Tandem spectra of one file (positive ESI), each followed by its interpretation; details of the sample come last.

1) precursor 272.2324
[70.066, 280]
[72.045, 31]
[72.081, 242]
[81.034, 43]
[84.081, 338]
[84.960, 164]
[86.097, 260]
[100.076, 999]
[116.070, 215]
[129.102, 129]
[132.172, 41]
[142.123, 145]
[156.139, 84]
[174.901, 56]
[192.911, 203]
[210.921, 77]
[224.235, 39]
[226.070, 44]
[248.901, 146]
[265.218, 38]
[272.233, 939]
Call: Composition C14H30N3O2+; not identified further. RT = 1.2 min.
Peaks: 70.066 C4H8N+ | 72.081 C4H10N+ | 81.034 C5H5O+ | 84.081 C5H10N+ | 86.097 C5H12N+ | 100.076 C5H10NO+ | 116.070 C5H10NO2+ | 129.102 C6H13N2O+ | 142.123 C8H16NO+ | 156.139 C9H18NO+ | 272.233 precursor

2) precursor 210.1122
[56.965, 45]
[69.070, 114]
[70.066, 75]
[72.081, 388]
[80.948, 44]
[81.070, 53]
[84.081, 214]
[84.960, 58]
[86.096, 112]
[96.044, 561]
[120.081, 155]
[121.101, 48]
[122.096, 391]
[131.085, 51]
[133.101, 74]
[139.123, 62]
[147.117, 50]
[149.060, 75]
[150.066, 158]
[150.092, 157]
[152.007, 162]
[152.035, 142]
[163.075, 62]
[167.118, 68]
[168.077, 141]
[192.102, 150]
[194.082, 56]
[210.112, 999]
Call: Composition C11H16NO3+; not identified further. RT = 1.3 min.
Peaks: 69.070 C5H9+ | 70.066 C4H8N+ | 72.081 C4H10N+ | 81.070 C6H9+ | 84.081 C5H10N+ | 86.096 C5H12N+ | 96.044 C5H6NO+ | 120.081 C8H10N+ loss of C3H6O3 | 122.096 C8H12N+ loss of C3H4O3 | 131.085 C10H11+ loss of CH5NO3 | 133.101 C10H13+ loss of CH3NO3 | 149.060 C9H9O2+ loss of C2H7NO | 150.092 C9H12NO+ loss of C2H4O2 | 152.035 C7H6NO3+ loss of C4H10 | 163.075 C10H11O2+ loss of CH5NO | 192.102 C11H14NO2+ loss of H2O | 194.082 C10H12NO3+ loss of CH4 | 210.112 precursor

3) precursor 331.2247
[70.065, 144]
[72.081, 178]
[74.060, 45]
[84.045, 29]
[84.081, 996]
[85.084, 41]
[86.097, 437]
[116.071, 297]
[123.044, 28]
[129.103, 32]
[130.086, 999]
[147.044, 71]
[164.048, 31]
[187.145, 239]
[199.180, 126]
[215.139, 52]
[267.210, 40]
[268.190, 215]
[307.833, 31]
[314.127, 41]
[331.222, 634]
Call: Likely formula C16H30N2O5 ([M+H]+, ion C16H31N2O5+). Likely class: Carboxylic acids and derivatives. RT = 1.3 min.
Peaks: 70.065 C4H8N+ | 72.081 C4H10N+ | 74.060 C3H8NO+ | 84.081 C5H10N+ | 86.097 C5H12N+ | 116.071 C5H10NO2+ | 130.086 C6H12NO2+ | 147.044 C9H7O2+ | 187.145 C9H19N2O2+ | 199.180 C11H23N2O+ | 215.139 C10H19N2O3+ | 268.190 C15H26NO3+ loss of CH5NO2 | 331.222 precursor
Structure candidates for C16H30N2O5 [M+H]+, most likely first: NC(CCCCNC(=O)CCCCCCCCC(=O)O)C(=O)O (in silico): 0.12 | NCCCCC(NC(=O)CCCCCCCCC(=O)O)C(=O)O (in silico): 0.07 | not listed: 0.81

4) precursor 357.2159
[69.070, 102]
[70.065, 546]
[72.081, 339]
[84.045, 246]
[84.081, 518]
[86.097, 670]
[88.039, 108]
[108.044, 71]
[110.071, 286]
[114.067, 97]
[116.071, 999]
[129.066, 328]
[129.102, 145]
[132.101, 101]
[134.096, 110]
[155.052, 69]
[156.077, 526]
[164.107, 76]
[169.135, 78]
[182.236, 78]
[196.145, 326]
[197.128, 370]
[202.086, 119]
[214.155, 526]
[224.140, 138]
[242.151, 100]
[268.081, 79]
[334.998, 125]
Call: Likely formula C16H28N4O5 ([M+H]+, ion C16H29N4O5+). Likely class: Carboxylic acids and derivatives. RT = 1.3 min.
Peaks: 69.070 C5H9+ | 70.065 C4H8N+ | 72.081 C4H10N+ | 84.045 C4H6NO+ | 84.081 C5H10N+ | 86.097 C5H12N+ | 88.039 C3H6NO2+ | 108.044 C6H6NO+ | 110.071 C5H8N3+ | 114.067 C4H8N3O+ | 116.071 C5H10NO2+ | 129.066 C5H9N2O2+ | 129.102 C6H13N2O+ | 132.101 C6H14NO2+ | 134.096 C9H12N+ | 156.077 C6H10N3O2+ | 164.107 C10H14NO+ | 169.135 C9H17N2O+ | 196.145 C10H18N3O+ | 197.128 C10H17N2O2+ | 214.155 C10H20N3O2+ | 224.140 C11H18N3O2+ | 242.151 C11H20N3O3+
Structure candidates for C16H28N4O5 [M+H]+, most likely first: Gln-Ile-Pro, CCC(C)C(NC(=O)C(N)CCC(N)=O)C(=O)N1CCCC1C(=O)O: 0.14 | Gln-Leu-Pro, CC(C)CC(NC(=O)C(N)CCC(N)=O)C(=O)N1CCCC1C(=O)O: 0.08 | not listed: 0.78

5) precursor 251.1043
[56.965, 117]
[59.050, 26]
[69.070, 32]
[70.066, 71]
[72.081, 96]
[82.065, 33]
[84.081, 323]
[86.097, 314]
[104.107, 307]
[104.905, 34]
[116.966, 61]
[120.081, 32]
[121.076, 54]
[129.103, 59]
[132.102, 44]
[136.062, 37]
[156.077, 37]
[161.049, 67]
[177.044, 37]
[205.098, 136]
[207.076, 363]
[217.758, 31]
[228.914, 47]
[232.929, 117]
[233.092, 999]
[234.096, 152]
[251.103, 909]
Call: Composition C12H15N2O4+; not identified further. RT = 1.3 min.
Peaks: 70.066 C4H8N+ | 72.081 C4H10N+ | 84.081 C5H10N+ | 121.076 C7H9N2+ | 205.098 C11H13N2O2+ loss of CH2O2 | 207.076 C10H11N2O3+ loss of C2H4O | 233.092 C12H13N2O3+ loss of H2O | 251.103 precursor

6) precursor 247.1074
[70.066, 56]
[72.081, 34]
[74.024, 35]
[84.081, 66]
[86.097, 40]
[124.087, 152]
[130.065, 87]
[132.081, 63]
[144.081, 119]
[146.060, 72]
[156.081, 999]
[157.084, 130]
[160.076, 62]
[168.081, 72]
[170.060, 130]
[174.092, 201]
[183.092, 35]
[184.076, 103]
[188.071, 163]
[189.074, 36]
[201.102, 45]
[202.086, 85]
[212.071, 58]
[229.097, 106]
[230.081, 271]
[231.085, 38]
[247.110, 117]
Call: Likely formula C13H14N2O3 ([M+H]+, ion C13H15N2O3+). RT = 1.4 min.
Peaks: 70.066 C4H8N+ | 84.081 C5H10N+ | 130.065 C9H8N+ | 132.081 C9H10N+ | 144.081 C10H10N+ | 146.060 C9H8NO+ | 156.081 C11H10N+ loss of C2H5NO3 | 160.076 C10H10NO+ loss of C3H5NO2 | 168.081 C12H10N+ loss of CH5NO3 | 170.060 C11H8NO+ loss of C2H7NO2 | 174.092 C11H12NO+ loss of C2H3NO2 | 184.076 C12H10NO+ loss of CH5NO2 | 188.071 C11H10NO2+ loss of C2H5NO | 201.102 C12H13N2O+ loss of CH2O2 | 202.086 C12H12NO2+ loss of CH3NO | 212.071 C13H10NO2+ loss of H2O + NH3 | 229.097 C13H13N2O2+ loss of H2O | 230.081 C13H12NO3+ loss of NH3 | 247.110 precursor
Structure candidates for C13H14N2O3 [M+H]+, most likely first: O=C(O)C1Cc2c([nH]c3ccccc23)C(CO)N1: 0.43 | 2-amino-5-(1H-indol-3-yl)-4-oxopentanoic acid, NC(CC(=O)Cc1c[nH]c2ccccc12)C(=O)O: 0.04 | not listed: 0.53

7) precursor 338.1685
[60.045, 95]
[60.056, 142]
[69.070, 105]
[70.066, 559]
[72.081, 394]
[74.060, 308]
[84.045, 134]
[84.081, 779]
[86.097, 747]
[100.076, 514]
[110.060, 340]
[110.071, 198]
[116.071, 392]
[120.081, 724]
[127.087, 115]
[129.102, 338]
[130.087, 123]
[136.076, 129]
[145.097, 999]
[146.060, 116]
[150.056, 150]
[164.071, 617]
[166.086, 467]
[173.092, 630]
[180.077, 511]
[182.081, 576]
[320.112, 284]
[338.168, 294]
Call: Likely formula C16H23N3O5 ([M+H]+, ion C16H24N3O5+). RT = 1.5 min.
Peaks: 60.045 C2H6NO+ | 69.070 C5H9+ | 70.066 C4H8N+ | 72.081 C4H10N+ | 74.060 C3H8NO+ | 84.045 C4H6NO+ | 84.081 C5H10N+ | 86.097 C5H12N+ | 100.076 C5H10NO+ | 110.060 C6H8NO+ | 110.071 C5H8N3+ | 116.071 C5H10NO2+ | 120.081 C8H10N+ | 127.087 C6H11N2O+ | 129.102 C6H13N2O+ | 130.087 C6H12NO2+ | 136.076 C8H10NO+ | 145.097 C6H13N2O2+ | 146.060 C9H8NO+ | 150.056 C8H8NO2+ | 164.071 C9H10NO2+ | 166.086 C9H12NO2+ | 173.092 C7H13N2O3+ | 180.077 C8H10N3O2+ | 182.081 C9H12NO3+ | 338.168 precursor

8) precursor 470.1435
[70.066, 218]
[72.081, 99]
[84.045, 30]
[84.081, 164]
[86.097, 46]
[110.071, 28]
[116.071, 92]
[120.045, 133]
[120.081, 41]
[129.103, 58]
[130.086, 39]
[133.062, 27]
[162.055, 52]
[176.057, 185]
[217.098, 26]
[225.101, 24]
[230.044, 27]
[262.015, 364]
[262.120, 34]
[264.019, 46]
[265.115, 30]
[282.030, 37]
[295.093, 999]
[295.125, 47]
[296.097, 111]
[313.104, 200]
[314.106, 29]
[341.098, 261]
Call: Likely formula C20H19N7O7 ([M+H]+, ion C20H20N7O7+). RT = 1.5 min.
Peaks: 70.066 C4H8N+ | 72.081 C4H10N+ | 84.081 C5H10N+ | 86.097 C5H12N+ | 116.071 C5H10NO2+ | 120.045 C7H6NO+ | 120.081 C8H10N+ | 129.103 C6H13N2O+ | 162.055 C9H8NO2+ | 176.057 C7H6N5O+ | 341.098 C15H13N6O4+
Structure candidates for C20H19N7O7 [M+H]+, most likely first: N=c1nc(O)c2nc(CN(C=O)c3ccc(C(=O)NC(CCC(=O)O)C(=O)O)cc3)cnc2[nH]1: 0.10 | not listed: 0.90

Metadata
Source: Mus musculus
Acquired on: Q Exactive
Study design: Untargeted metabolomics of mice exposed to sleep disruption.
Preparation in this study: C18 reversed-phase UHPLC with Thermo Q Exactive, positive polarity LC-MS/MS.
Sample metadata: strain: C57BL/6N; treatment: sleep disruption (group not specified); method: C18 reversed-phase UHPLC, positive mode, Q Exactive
Dataset: ONR MouseStudy
